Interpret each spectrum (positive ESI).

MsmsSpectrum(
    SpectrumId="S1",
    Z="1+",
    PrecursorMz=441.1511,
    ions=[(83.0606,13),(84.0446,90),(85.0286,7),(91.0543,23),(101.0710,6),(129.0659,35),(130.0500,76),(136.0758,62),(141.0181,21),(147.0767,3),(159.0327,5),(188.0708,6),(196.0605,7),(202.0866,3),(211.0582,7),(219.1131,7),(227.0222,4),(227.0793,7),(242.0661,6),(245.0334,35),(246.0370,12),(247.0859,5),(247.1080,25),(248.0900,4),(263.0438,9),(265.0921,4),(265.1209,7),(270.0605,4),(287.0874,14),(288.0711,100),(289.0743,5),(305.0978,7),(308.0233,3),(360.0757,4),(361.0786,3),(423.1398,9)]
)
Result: Likely formula C19H24N2O10 ([M+H]+, ion C19H25N2O10+). Estimated probability 0.97. tR 72 s.
Structure candidates for C19H24N2O10 [M+H]+, most likely first: NC(=O)CCC(NC(=O)Cc1ccccc1)C(=O)OC1OC(C(=O)O)C(O)C(O)C1O (in silico), p=0.13 | something else, p=0.87
Peak assignments: 83.0606 C4H7N2+ | 84.0446 C4H6NO+ | 85.0286 C4H5O2+ | 91.0543 C7H7+ | 101.0710 C4H9N2O+ | 129.0659 C5H9N2O2+ | 130.0500 C5H8NO3+ | 136.0758 C8H10NO+ | 141.0181 C6H5O4+ | 188.0708 C11H10NO2+ | 196.0605 C9H10NO4+ | 219.1131 C12H15N2O2+ | 242.0661 C10H12NO6+ loss of C9H13NO4 | 247.0859 C16H11N2O+ loss of C3H14O9 | 247.1080 C13H15N2O3+ loss of C6H10O7 | 287.0874 C11H15N2O7+ loss of C8H10O3 | 288.0711 C11H14NO8+ loss of C8H11NO2 | 305.0978 C11H17N2O8+ loss of C8H8O2 | 423.1398 C19H23N2O9+ loss of H2O

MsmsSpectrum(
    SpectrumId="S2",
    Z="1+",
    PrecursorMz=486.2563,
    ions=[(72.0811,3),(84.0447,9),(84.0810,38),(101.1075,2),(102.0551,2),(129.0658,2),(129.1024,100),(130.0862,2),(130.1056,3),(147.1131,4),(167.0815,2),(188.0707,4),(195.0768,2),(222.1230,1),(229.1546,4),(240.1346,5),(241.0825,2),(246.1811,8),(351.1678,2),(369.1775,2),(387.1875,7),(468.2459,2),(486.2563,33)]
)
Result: Composition C21H36N5O8+; not identified further. Estimated probability 0.91. tR 70 s.
Peak assignments: 84.0447 C4H6NO+ | 84.0810 C5H10N+ | 129.1024 C6H13N2O+ | 240.1346 C11H18N3O3+ | 246.1811 C11H24N3O3+ | 387.1875 C16H27N4O7+ loss of C5H9NO | 486.2563 C21H36N5O8+ (precursor)

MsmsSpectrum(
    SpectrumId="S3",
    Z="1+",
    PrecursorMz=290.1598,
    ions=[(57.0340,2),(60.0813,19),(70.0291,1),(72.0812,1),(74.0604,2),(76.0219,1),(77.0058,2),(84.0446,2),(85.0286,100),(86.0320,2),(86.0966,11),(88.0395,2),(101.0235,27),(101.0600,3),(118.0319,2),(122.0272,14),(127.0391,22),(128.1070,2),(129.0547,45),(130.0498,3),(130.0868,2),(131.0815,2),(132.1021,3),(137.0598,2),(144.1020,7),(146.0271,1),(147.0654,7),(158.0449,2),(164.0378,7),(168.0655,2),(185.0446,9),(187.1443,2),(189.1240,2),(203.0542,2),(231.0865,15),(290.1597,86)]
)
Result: CAR 6:1;O2, C13H23NO6, [M+H]+; acylcarnitine by its class-specific fragments. The places of the oxygens and of any double bond are not determined. tR 72 s.
Peak assignments: 60.0813 C3H10N+ | 85.0286 C4H5O2+ | 86.0966 C5H12N+ | 101.0235 C4H5O3+ loss of C9H19NO3 | 127.0391 C6H7O3+ loss of C7H17NO3 | 129.0547 C6H9O3+ loss of C7H15NO3 | 144.1020 C7H14NO2+ loss of C6H10O4 | 147.0654 C6H11O4+ loss of C7H13NO2 | 231.0865 C10H15O6+ loss of C3H9N | 290.1597 C13H24NO6+ (precursor)

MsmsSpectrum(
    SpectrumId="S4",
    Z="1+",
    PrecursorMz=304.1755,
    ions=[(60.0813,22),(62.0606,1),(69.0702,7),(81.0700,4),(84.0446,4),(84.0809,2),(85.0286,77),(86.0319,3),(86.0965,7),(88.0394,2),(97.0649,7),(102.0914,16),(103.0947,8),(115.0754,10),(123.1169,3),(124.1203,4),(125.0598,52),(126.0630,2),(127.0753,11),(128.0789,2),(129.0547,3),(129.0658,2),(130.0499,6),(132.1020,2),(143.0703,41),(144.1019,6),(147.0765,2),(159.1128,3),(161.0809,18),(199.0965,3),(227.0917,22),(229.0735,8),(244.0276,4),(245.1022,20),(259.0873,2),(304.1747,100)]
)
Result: acylcarnitine; CAR 7:1;O2; C14H25NO6; [M+H]+. tR 74 s.
Peak assignments: 60.0813 C3H10N+ | 69.0702 C5H9+ | 81.0700 C6H9+ | 84.0446 C4H6NO+ | 85.0286 C4H5O2+ | 86.0965 C5H12N+ | 97.0649 C6H9O+ | 102.0914 C5H12NO+ | 115.0754 C6H11O2+ loss of C8H15NO4 | 125.0598 C7H9O2+ loss of C7H17NO4 | 127.0753 C7H11O2+ loss of C7H15NO4 | 129.0547 C6H9O3+ loss of C8H17NO3 | 130.0499 C5H8NO3+ loss of C9H18O3 | 143.0703 C7H11O3+ loss of C7H15NO3 | 144.1019 C7H14NO2+ loss of C7H12O4 | 161.0809 C7H13O4+ loss of C7H13NO2 | 227.0917 C11H15O5+ loss of C3H11NO | 245.1022 C11H17O6+ loss of C3H9N | 304.1747 C14H26NO6+ (precursor)

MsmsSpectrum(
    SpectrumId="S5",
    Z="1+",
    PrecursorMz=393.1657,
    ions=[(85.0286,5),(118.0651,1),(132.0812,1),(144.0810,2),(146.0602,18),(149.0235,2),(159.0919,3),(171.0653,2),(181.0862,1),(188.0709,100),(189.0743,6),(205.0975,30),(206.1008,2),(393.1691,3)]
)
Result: Unassigned. tR 70 s.

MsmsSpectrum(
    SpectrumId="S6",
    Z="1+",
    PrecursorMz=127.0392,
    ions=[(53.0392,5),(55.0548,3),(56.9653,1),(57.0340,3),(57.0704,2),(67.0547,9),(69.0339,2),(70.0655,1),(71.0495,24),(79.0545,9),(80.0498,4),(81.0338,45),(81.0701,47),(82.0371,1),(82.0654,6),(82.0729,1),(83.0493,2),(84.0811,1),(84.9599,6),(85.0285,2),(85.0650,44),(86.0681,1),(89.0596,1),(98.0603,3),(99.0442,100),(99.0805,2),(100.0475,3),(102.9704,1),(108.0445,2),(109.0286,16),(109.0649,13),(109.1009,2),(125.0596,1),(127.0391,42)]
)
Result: Composition C6H7O3+; not identified further. Estimated probability 1.00. tR 75 s.
Peak assignments: 53.0392 C4H5+ loss of C2H2O3 | 71.0495 C4H7O+ loss of C2O2 | 81.0338 C5H5O+ loss of CH2O2 | 99.0442 C5H7O2+ loss of CO | 109.0286 C6H5O2+ loss of H2O | 127.0391 C6H7O3+ (precursor)

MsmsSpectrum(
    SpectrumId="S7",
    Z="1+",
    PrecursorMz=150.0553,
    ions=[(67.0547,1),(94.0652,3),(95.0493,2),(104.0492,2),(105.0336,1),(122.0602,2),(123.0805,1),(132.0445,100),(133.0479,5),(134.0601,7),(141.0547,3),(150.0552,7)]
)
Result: Likely formula C8H7NO2 ([M+H]+, ion C8H8NO2+). Estimated probability 0.96. tR 71 s.
Structure candidates for C8H7NO2 [M+H]+, most likely first: 3H-indole-2,3-diol, OC1=Nc2ccccc2C1O, p=0.35 | 3-amino-3H-2-benzofuran-1-one, NC1OC(=O)c2ccccc21, p=0.03 | 2-methanimidoylbenzoic acid, N=Cc1ccccc1C(=O)O, p=0.03 | something else, p=0.59
Peak assignments: 132.0445 C8H6NO+ loss of H2O | 150.0552 C8H8NO2+ (precursor)

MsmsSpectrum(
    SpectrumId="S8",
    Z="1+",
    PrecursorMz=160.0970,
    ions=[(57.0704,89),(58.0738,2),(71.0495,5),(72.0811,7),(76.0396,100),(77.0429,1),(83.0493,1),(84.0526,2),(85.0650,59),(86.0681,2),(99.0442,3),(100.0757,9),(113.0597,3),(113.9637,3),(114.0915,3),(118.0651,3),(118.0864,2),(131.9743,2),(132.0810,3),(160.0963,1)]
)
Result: Likely formula C7H13NO3 ([M+H]+, ion C7H14NO3+). Class: Carboxylic acids and derivatives. Estimated probability 0.99. tR 73 s.
Structure candidates for C7H13NO3 [M+H]+, most likely first: Gly-C5:0, CCCCC(=O)NCC(=O)O, p=0.18 | Isovalerylglycine, CC(C)CC(=O)NCC(=O)O, p=0.08 | something else, p=0.74
Peak assignments: 57.0704 C4H9+ loss of C3H5NO3 | 71.0495 C4H7O+ loss of C3H7NO2 | 72.0811 C4H10N+ loss of C3H4O3 | 76.0396 C2H6NO2+ loss of C5H8O | 85.0650 C5H9O+ loss of C2H5NO2 | 100.0757 C5H10NO+ loss of C2H4O2 | 160.0963 C7H14NO3+ (precursor)

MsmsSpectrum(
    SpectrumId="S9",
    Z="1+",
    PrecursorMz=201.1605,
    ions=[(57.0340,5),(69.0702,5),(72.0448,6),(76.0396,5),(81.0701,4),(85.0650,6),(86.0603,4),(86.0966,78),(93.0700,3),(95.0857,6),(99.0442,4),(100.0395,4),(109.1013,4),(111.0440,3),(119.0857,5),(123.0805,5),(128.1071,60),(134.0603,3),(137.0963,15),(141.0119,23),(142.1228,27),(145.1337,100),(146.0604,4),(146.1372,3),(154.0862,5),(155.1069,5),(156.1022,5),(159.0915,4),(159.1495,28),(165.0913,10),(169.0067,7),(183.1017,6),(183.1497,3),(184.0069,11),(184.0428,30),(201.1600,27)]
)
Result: C10H20N2O2, [M+H]+: CCC(=O)NCCCCCNC(C)=O or an isomer (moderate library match). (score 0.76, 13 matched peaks). tR 72 s.
Peak assignments: 57.0340 C3H5O+ loss of C7H16N2O | 69.0702 C5H9+ loss of C5H12N2O2 | 72.0448 C3H6NO+ loss of C7H15NO | 86.0603 C4H8NO+ loss of C6H13NO | 86.0966 C5H12N+ loss of C5H9NO2 | 128.1071 C7H14NO+ loss of C3H7NO | 142.1228 C8H16NO+ loss of C2H5NO | 145.1337 C7H17N2O+ loss of C3H4O | 159.1495 C8H19N2O+ loss of C2H2O | 183.1497 C10H19N2O+ loss of H2O | 201.1600 C10H21N2O2+ (precursor)

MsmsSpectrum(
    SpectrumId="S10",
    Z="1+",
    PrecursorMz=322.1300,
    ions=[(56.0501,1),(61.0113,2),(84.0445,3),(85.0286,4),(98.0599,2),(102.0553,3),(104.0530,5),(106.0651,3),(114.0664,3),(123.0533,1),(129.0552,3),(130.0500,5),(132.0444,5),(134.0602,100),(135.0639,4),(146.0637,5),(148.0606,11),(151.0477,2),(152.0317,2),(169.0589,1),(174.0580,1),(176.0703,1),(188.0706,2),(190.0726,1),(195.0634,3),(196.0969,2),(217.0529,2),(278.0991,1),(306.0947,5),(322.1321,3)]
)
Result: Unassigned. tR 71 s.

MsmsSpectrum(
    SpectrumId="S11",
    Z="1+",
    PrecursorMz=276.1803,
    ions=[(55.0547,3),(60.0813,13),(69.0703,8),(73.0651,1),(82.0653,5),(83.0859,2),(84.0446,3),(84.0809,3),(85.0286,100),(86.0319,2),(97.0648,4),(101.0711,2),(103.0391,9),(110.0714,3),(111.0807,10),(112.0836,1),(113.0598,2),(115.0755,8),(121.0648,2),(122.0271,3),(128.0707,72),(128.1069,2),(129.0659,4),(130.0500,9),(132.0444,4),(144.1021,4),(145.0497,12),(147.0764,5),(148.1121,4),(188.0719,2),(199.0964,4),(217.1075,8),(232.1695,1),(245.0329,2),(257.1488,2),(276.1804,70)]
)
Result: acylcarnitine; CAR 6:0;O; C13H25NO5; [M+H]+. tR 70 s.
Peak assignments: 60.0813 C3H10N+ | 69.0703 C5H9+ | 82.0653 C5H8N+ loss of C8H18O5 | 85.0286 C4H5O2+ loss of C9H21NO3 | 103.0391 C4H7O3+ loss of C9H19NO2 | 111.0807 C7H11O+ loss of C6H15NO4 | 115.0755 C6H11O2+ loss of C7H15NO3 | 128.0707 C6H10NO2+ loss of C7H16O3 | 130.0500 C5H8NO3+ loss of C8H18O2 | 132.0444 C8H6NO+ loss of C5H20O4 | 145.0497 C6H9O4+ loss of C7H17NO | 199.0964 C10H15O4+ loss of C3H11NO | 217.1075 C10H17O5+ loss of C3H9N | 276.1804 C13H26NO5+ (precursor)

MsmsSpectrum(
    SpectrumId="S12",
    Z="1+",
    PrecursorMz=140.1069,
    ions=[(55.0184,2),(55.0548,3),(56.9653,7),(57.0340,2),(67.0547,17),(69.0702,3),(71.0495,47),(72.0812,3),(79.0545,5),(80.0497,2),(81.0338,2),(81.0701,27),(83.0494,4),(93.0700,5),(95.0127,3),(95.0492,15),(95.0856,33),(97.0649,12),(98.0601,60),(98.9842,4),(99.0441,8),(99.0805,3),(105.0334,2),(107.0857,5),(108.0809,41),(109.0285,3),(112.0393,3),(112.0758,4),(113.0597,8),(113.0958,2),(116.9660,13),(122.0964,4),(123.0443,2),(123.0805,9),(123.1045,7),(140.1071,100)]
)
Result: Composition C8H14NO+; not identified further. Possibly formed in the source. Estimated probability 0.99. tR 75 s.
Peak assignments: 55.0548 C4H7+ loss of C4H7NO | 67.0547 C5H7+ loss of C3H7NO | 69.0702 C5H9+ loss of C3H5NO | 71.0495 C4H7O+ loss of C4H7N | 72.0812 C4H10N+ loss of C4H4O | 79.0545 C6H7+ loss of C2H7NO | 81.0338 C5H5O+ loss of C3H9N | 81.0701 C6H9+ loss of C2H5NO | 83.0494 C5H7O+ loss of C3H7N | 93.0700 C7H9+ loss of CH5NO | 95.0492 C6H7O+ loss of C2H7N | 95.0856 C7H11+ loss of CH3NO | 97.0649 C6H9O+ loss of C2H5N | 98.0601 C5H8NO+ loss of C3H6 | 99.0805 C6H11O+ loss of C2H3N | 108.0809 C7H10N+ loss of CH4O | 112.0758 C6H10NO+ loss of C2H4 | 122.0964 C8H12N+ loss of H2O | 123.0805 C8H11O+ loss of NH3 | 140.1071 C8H14NO+ (precursor)

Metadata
Source: Homo sapiens
Acquired on: Q Exactive
This injection: clinical group: healthy; extract: methanol; method: C18 positive ESI, Q Exactive; material: urine
Project: Amerindians UrbanizationGradient
